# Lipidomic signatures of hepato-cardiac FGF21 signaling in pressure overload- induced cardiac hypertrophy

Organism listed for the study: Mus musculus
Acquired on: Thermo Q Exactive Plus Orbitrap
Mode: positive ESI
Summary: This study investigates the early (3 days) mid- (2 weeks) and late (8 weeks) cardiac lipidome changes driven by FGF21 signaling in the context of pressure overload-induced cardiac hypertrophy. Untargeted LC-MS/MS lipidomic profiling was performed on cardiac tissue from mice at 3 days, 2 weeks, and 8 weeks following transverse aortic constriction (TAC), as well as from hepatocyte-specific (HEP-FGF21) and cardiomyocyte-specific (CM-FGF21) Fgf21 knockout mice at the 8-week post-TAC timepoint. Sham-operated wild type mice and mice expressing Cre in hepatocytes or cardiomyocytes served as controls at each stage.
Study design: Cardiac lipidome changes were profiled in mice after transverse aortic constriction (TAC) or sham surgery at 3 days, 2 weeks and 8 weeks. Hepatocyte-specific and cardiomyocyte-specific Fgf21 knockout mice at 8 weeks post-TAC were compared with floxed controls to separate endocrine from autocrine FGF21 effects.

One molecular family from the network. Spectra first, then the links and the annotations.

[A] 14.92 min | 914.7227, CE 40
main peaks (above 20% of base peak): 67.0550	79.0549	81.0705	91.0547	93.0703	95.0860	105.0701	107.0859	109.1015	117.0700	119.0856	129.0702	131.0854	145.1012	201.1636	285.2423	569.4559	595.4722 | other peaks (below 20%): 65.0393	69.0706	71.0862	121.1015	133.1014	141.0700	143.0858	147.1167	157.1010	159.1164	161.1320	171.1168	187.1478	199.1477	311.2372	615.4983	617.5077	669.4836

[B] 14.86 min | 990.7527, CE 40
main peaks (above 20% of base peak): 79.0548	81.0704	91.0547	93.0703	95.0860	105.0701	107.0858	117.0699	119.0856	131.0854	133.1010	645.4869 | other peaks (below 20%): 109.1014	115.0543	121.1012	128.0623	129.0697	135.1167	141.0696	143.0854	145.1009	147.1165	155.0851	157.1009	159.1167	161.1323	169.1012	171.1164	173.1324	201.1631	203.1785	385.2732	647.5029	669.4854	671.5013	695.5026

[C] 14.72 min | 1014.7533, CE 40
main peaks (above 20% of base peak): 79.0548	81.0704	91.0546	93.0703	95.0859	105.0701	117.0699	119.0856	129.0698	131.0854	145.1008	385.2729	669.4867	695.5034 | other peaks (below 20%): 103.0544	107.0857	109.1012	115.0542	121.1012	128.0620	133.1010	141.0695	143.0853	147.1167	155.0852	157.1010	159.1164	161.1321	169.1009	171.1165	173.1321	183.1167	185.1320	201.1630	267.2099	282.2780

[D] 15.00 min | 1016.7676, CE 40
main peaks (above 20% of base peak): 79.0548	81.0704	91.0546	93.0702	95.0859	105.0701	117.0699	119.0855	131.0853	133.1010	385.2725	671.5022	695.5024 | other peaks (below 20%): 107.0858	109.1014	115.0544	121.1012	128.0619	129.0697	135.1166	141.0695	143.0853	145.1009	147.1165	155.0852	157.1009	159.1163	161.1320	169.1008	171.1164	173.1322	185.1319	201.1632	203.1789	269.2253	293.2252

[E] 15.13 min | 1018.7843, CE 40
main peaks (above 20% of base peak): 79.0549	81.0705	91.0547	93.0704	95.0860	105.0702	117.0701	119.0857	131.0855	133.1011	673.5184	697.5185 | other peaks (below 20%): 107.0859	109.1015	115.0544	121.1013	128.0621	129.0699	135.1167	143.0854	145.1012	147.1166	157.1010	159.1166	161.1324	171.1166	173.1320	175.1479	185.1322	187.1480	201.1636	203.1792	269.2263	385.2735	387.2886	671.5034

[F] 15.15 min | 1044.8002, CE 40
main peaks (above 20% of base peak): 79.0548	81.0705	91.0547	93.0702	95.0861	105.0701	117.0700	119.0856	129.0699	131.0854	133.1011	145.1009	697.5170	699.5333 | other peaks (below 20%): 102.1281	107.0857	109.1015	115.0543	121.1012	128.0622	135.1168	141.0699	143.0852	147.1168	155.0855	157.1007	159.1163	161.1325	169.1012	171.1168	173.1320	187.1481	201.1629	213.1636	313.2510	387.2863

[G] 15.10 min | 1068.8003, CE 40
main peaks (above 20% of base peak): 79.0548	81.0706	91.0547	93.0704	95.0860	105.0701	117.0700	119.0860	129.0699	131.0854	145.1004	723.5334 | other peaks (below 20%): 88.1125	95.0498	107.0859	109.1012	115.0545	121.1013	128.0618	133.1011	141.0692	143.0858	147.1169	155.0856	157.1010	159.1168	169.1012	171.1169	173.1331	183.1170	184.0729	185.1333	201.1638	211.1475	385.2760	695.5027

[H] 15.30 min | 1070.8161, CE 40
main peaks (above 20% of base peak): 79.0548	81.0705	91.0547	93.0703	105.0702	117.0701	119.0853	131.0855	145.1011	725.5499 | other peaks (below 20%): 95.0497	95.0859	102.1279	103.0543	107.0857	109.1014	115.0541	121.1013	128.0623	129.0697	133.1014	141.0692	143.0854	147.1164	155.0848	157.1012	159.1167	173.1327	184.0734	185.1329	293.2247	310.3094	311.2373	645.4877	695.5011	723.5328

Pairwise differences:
D - C: 2.0143 (+H2)
E - D: 2.0167 (+H2)
D - B: 26.0149 (+C2H2)
G - D: 52.0327 (+C4H4)
C - A: 100.0306 (+C8H4)
H - C: 56.0628 (+C4H8)
F - E: 26.0159 (+C2H2)

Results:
D: C67H102NO6+; most likely C67H98O6 as [M+NH4]+. No structure assigned. Likely class: Glycerolipids.
C: Tentative composition C67H100NO6+.
E: C67H104NO6+; most likely C67H100O6 as [M+NH4]+. No structure assigned. Likely class: Glycerolipids.
B: C65H100NO6+; most likely C65H96O6 as [M+NH4]+. No structure assigned. Likely class: Glycerolipids.
G: Precursor ion composition C71H106NO6+; no structure assigned.
A: Composition C59H96NO6+; not identified further. Likely class: Glycerolipids.
H: Formula only (level 4): ion C71H108NO6+; adduct uncertain.
F: Level 4: C69H106NO6+.
